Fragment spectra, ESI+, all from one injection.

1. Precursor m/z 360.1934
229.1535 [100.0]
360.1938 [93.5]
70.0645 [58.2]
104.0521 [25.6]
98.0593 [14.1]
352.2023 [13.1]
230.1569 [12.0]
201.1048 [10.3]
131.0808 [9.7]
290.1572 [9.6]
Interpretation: Likely formula C16H29N3O4S ([M+H]+, ion C16H30N3O4S+). Observed at 212 s.
Ranked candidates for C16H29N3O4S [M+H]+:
Met-Pro-Ile, CCC(C)C(NC(=O)C1CCCN1C(=O)C(N)CCSC)C(=O)O 0.17
Met-Pro-Leu, CSCCC(N)C(=O)N1CCCC1C(=O)NC(CC(C)C)C(=O)O 0.08
none of these 0.75
Peak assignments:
70.0645 C4H8N+
98.0593 C5H8NO+
104.0521 C4H10NS+
131.0808 C5H11N2O2+
201.1048 C9H17N2OS+
229.1535 C11H21N2O3+
360.1938 precursor

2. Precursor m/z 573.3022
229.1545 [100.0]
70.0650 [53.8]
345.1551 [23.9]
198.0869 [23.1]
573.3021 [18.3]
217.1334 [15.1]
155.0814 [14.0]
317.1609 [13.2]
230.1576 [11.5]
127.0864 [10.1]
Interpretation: Composition C28H46KN4O6+; not identified further. Another ion of the same compound would help confirm this. Observed at 389 s.
Peak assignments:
70.0650 C4H8N+
127.0864 C6H11N2O+
229.1545 C11H21N2O3+
573.3021 precursor

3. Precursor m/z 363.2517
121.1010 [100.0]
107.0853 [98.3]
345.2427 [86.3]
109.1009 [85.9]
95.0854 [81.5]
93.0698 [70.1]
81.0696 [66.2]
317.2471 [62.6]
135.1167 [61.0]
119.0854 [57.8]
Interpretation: Composition C22H35O4+; not identified further. Observed at 747 s.
Peak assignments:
81.0696 C6H9+
93.0698 C7H9+
95.0854 C7H11+
107.0853 C8H11+
109.1009 C8H13+
119.0854 C9H11+
121.1010 C9H13+
135.1167 C10H15+
317.2471 C21H33O2+ (loss of CH2O2)
345.2427 C22H33O3+ (loss of H2O)

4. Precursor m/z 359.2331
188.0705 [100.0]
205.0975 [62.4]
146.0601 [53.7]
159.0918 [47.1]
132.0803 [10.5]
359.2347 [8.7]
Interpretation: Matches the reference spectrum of C10:0 N-Acyl Tryptophan. Formula C21H30N2O3, ion [M+H]+, structure c1cccc2c(CC(NC(=O)CCCCCCCCC)C(=O)O)c[nH]c12. No standard was run, so an isomer is possible. Observed at 671 s.
Peak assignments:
132.0803 C9H10N+ (*Cc1c[nH]c2ccccc12)
146.0601 C9H8NO+
159.0918 C10H11N2+ tryptophan immonium
188.0705 C11H10NO2+ (*C(Cc1c[nH]c2ccccc12)C(=O)O)
205.0975 C11H13N2O2+ (*NC(Cc1c[nH]c2ccccc12)C(=O)O)
359.2347 precursor

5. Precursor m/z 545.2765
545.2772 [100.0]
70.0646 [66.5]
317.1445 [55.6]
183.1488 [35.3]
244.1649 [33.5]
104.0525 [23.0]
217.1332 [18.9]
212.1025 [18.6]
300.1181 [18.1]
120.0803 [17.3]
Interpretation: Unassigned. Observed at 338 s.

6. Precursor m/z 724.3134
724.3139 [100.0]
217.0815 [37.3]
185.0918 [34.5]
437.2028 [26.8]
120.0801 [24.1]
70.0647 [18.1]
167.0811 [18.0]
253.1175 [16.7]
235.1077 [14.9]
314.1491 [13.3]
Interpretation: Likely formula C31H45N7O13 ([M+H]+, ion C31H46N7O13+). Observed at 222 s.
Peak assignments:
70.0647 C4H8N+
120.0801 C8H10N+
167.0811 C8H11N2O2+
185.0918 C8H13N2O3+
235.1077 C12H15N2O3+
314.1491 C17H20N3O3+
724.3139 precursor

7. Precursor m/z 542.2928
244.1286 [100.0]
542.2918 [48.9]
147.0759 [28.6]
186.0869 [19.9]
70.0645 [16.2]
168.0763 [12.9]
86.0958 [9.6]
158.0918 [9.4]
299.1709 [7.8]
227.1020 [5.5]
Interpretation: Likely formula C23H39N7O8 ([M+H]+, ion C23H40N7O8+). Observed at 89 s.
Ranked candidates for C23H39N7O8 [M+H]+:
CC(C)CC(NC(=O)CNC(=O)C(N)CCC(N)=O)C(=O)N1CCCC1C(=O)NC(CCC(N)=O)C(=O)O (in silico) 0.10
CCC(C)C(NC(=O)CNC(=O)C(N)CCC(N)=O)C(=O)N1CCCC1C(=O)NC(CCC(N)=O)C(=O)O (in silico) 0.03
none of these 0.87
Peak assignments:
70.0645 C4H8N+
86.0958 C5H12N+
147.0759 C5H11N2O3+
158.0918 C6H12N3O2+
168.0763 C7H10N3O2+
186.0869 C7H12N3O3+
542.2918 precursor

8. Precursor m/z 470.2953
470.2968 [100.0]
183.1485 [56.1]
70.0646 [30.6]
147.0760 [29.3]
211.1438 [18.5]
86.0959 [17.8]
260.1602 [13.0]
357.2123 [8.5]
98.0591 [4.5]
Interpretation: Likely formula C22H39N5O6 ([M+H]+, ion C22H40N5O6+). Likely class: Polypeptides. Observed at 164 s.
Peak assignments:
70.0646 C4H8N+
86.0959 C5H12N+
98.0591 C5H8NO+
147.0760 C5H11N2O3+
211.1438 C11H19N2O2+
260.1602 C11H22N3O4+
357.2123 C16H29N4O5+
470.2968 precursor

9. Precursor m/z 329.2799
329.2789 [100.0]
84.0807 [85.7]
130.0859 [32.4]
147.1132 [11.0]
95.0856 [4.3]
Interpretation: Lauroyl Lysine, C18H36N2O3, [M+H]+, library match (level 2). SMILES N(CCCCC(N)C(=O)O)C(=O)CCCCCCCCCCC Ambiguous: Lys-C12:0 fits too. Observed at 528 s.
Peak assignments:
84.0807 C5H10N+
95.0856 C7H11+
130.0859 C6H12NO2+
147.1132 C6H15N2O2+
329.2789 precursor

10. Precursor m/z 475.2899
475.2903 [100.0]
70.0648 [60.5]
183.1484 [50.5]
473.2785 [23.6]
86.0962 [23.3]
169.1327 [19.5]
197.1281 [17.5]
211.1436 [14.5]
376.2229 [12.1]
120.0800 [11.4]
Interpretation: Likely formula C25H38N4O5 ([M+H]+, ion C25H39N4O5+). Likely class: Polypeptides. Observed at 317 s.
Ranked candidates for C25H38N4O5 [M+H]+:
CC(C)CC(NC(=O)C1CCCN1C(=O)C(N)C(C)C)C(=O)NC(Cc1ccccc1)C(=O)O (in silico) 0.09
CCC(C)C(NC(=O)C1CCCN1C(=O)C(N)C(C)C)C(=O)NC(Cc1ccccc1)C(=O)O (in silico) 0.04
none of these 0.87
Peak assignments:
70.0648 C4H8N+
86.0962 C5H12N+
120.0800 C8H10N+
169.1327 C9H17N2O+
197.1281 C10H17N2O2+
211.1436 C11H19N2O2+
376.2229 C20H30N3O4+ (loss of C5H9NO)
475.2903 precursor

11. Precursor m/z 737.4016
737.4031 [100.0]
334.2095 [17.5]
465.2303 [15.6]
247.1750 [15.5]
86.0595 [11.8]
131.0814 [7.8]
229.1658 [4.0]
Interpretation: No annotation. Observed at 141 s.

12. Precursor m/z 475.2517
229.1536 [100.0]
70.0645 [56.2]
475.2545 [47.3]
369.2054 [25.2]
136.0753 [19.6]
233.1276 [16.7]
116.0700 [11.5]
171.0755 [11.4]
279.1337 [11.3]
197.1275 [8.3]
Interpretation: Likely formula C24H34N4O6 ([M+H]+, ion C24H35N4O6+). Observed at 218 s.
Ranked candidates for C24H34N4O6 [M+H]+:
CC(C)C(N)C(=O)N1CCCC1C(=O)NC(Cc1ccc(O)cc1)C(=O)N1CCCC1C(=O)O (in silico) 0.19
none of these 0.81
Peak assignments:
70.0645 C4H8N+
116.0700 C5H10NO2+
136.0753 C8H10NO+
171.0755 C7H11N2O3+
197.1275 C10H17N2O2+
229.1536 C11H21N2O3+
233.1276 C13H17N2O2+
279.1337 C14H19N2O4+
475.2545 precursor

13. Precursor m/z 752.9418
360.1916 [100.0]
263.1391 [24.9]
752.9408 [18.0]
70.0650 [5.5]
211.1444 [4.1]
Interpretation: No confident match or formula. Observed at 431 s.

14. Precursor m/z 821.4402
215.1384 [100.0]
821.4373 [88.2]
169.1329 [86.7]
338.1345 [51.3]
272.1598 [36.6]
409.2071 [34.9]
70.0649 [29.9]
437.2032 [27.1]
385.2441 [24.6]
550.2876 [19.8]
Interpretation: Likely formula C38H60N8O12 ([M+H]+, ion C38H61N8O12+). Observed at 352 s.
Ranked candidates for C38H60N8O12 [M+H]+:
CC(C)CC(NC(=O)C(NC(=O)C1CCCN1C(=O)C(CCC(=O)O)NC(=O)C1CCC(=O)N1)C(C)C)C(=O)NCC(=O)N1CCCC1C(=O)NC(C(=O)O)C(C)C (in silico) 0.19
none of these 0.81
Peak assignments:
70.0649 C4H8N+
169.1329 C9H17N2O+
215.1384 C10H19N2O3+
821.4373 precursor

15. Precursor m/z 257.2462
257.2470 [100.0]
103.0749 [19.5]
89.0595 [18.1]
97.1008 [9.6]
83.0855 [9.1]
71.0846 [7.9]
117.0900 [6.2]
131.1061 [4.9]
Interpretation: Likely formula C16H32O2 ([M+H]+, ion C16H33O2+). Observed at 957 s.
Ranked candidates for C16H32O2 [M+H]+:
Methyl pentadecanoate, CCCCCCCCCCCCCCC(=O)OC 0.42
Ethyl myristate, CCCCCCCCCCCCCC(=O)OCC 0.14
Palmitic acid, CCCCCCCCCCCCCCCC(=O)O 0.09
none of these 0.35
Peak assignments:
71.0846 C5H11+
83.0855 C6H11+
97.1008 C7H13+
103.0749 C5H11O2+
117.0900 C6H13O2+
131.1061 C7H15O2+
257.2470 precursor

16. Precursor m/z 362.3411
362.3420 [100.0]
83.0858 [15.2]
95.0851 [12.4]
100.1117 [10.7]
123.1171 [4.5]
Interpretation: Likely formula C24H43NO ([M+H]+, ion C24H44NO+). Observed at 1009 s.
Peak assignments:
83.0858 C6H11+
95.0851 C7H11+
100.1117 C6H14N+
123.1171 C9H15+
362.3420 precursor

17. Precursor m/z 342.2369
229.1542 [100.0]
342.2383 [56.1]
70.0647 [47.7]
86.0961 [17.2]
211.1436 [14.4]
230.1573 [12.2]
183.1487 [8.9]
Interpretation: Likely formula C17H31N3O4 ([M+H]+, ion C17H32N3O4+). Observed at 233 s.
Ranked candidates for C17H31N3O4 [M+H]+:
diprotin A, CCC(C)C(N)C(=O)N1CCCC1C(=O)NC(C(=O)O)C(C)CC 0.19
Leu-Pro-Ile, CCC(C)C(NC(=O)C1CCCN1C(=O)C(N)CC(C)C)C(=O)O 0.05
Ile-Pro-Leu, CCC(C)C(N)C(=O)N1CCCC1C(=O)NC(CC(C)C)C(=O)O 0.04
none of these 0.72
Peak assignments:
70.0647 C4H8N+
86.0961 C5H12N+
211.1436 C11H19N2O2+
229.1542 C11H21N2O3+
342.2383 precursor

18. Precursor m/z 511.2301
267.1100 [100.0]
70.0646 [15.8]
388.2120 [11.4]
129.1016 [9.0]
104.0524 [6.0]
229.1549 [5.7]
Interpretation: Composition C28H32N4NaO4+; not identified further. Observed at 280 s.
Peak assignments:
70.0646 C4H8N+
129.1016 C6H13N2O+

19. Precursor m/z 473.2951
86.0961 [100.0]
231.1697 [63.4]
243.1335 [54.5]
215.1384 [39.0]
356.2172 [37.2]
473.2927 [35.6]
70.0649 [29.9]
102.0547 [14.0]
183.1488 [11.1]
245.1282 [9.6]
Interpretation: Likely formula C22H40N4O7 ([M+H]+, ion C22H41N4O7+). Observed at 283 s.
Peak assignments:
70.0649 C4H8N+
86.0961 C5H12N+
102.0547 C4H8NO2+
215.1384 C10H19N2O3+
231.1697 C11H23N2O3+
243.1335 C11H19N2O4+
245.1282 C14H17N2O2+
356.2172 C17H30N3O5+
473.2927 precursor

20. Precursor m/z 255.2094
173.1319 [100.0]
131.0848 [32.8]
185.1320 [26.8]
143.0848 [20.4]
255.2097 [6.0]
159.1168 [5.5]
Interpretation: Composition C19H27+; not identified further. Observed at 787 s.
Ranked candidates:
18-Norabieta-8,11,13-trien-4-ol, CC(C)c1ccc2c(c1)CCC1C(C)(O)CCCC21C as [M+H-H2O]+ 0.31
CC1=CCCC2(C)c3ccc(C(C)C)cc3CCC12 as [M+H]+ (in silico) 0.06
CC1=CCC2(C)c3ccc(C(C)C)cc3CCC2C1 as [M+H]+ 0.04
none of these 0.59
Peak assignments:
131.0848 C10H11+
143.0848 C11H11+
159.1168 C12H15+ (loss of C7H12)
173.1319 C13H17+ (loss of C6H10)
185.1320 C14H17+ (loss of C5H10)
255.2097 precursor

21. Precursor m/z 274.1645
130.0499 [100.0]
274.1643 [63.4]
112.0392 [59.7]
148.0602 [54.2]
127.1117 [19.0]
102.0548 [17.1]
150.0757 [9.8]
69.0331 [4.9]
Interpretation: Likely formula C13H23NO5 ([M+H]+, ion C13H24NO5+). Observed at 431 s.
Ranked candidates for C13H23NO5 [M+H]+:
Glu-C8:0, CCCCCCCC(=O)NC(CCC(=O)O)C(=O)O 0.33
none of these 0.67
Peak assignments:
69.0331 C4H5O+
102.0548 C4H8NO2+
112.0392 C5H6NO2+
127.1117 C8H15O+
130.0499 C5H8NO3+
148.0602 C5H10NO4+
150.0757 C5H12NO4+
274.1643 precursor

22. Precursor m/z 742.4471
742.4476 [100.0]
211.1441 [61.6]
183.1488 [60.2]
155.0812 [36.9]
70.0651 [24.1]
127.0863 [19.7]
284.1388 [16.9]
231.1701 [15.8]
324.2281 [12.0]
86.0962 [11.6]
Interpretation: Likely formula C38H59N7O8 ([M+H]+, ion C38H60N7O8+). Observed at 416 s.
Ranked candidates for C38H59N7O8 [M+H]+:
CCC(C)C(NC(=O)C(NC(=O)C1CCCN1C(=O)C(Cc1ccccc1)NC(=O)C1CCCN1C(=O)CN)C(C)CC)C(=O)NC(C(=O)O)C(C)C 0.48
CCC(C)C(NC(=O)C1CCCN1C(=O)C(Cc1ccccc1)NC(=O)C1CCCN1C(=O)CN)C(=O)NC(CC(C)C)C(=O)NC(C(=O)O)C(C)C 0.12
none of these 0.40
Peak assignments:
70.0651 C4H8N+
86.0962 C5H12N+
127.0863 C6H11N2O+
155.0812 C7H11N2O2+
211.1441 C11H19N2O2+
231.1701 C11H23N2O3+
284.1388 C16H18N3O2+
742.4476 precursor

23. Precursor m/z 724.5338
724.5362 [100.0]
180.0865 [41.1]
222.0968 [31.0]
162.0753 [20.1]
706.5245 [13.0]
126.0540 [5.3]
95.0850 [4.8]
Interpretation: Likely formula C41H73NO9 ([M+H]+, ion C41H74NO9+). Observed at 863 s.
Ranked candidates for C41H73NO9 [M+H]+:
Bacteriohopanepentol ether, CC(CC(O)C(O)C(O)C(O)COC1C(N)C(O)C(O)C1(O)CO)C1CCC2(C)C1CCC1(C)C2CCC2C3(C)CCCC(C)(C)C3CCC21C 0.24
none of these 0.76
Peak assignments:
95.0850 C7H11+
126.0540 C6H8NO2+
162.0753 C6H12NO4+
180.0865 C6H14NO5+
222.0968 C8H16NO6+
706.5245 C41H72NO8+ (loss of H2O)
724.5362 precursor

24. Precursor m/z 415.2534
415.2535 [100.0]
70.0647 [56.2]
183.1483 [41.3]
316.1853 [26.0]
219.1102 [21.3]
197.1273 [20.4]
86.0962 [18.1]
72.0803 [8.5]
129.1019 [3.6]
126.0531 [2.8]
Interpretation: Likely formula C19H34N4O6 ([M+H]+, ion C19H35N4O6+). Likely class: Polypeptides. Observed at 75 s.
Ranked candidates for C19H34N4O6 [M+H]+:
CC(C)CC(NC(=O)C1CCCN1C(=O)C(N)C(C)C)C(=O)NC(CO)C(=O)O (in silico) 0.08
CCC(C)C(NC(=O)C1CCCN1C(=O)C(N)C(C)C)C(=O)NC(CO)C(=O)O (in silico) 0.06
none of these 0.86
Peak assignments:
70.0647 C4H8N+
72.0803 C4H10N+
86.0962 C5H12N+
129.1019 C6H13N2O+
197.1273 C10H17N2O2+
316.1853 C14H26N3O5+ (loss of C5H9NO)
415.2535 precursor

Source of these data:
Source: Burkholderia multivorans
Acquired on: impact II
This injection: extract: solid-phase extraction; strain: CF1; time: 24 h; treatment: untreated control; medium: LB
Study: Molecular Networking Example Dataset - Burkholderia LB
MassIVE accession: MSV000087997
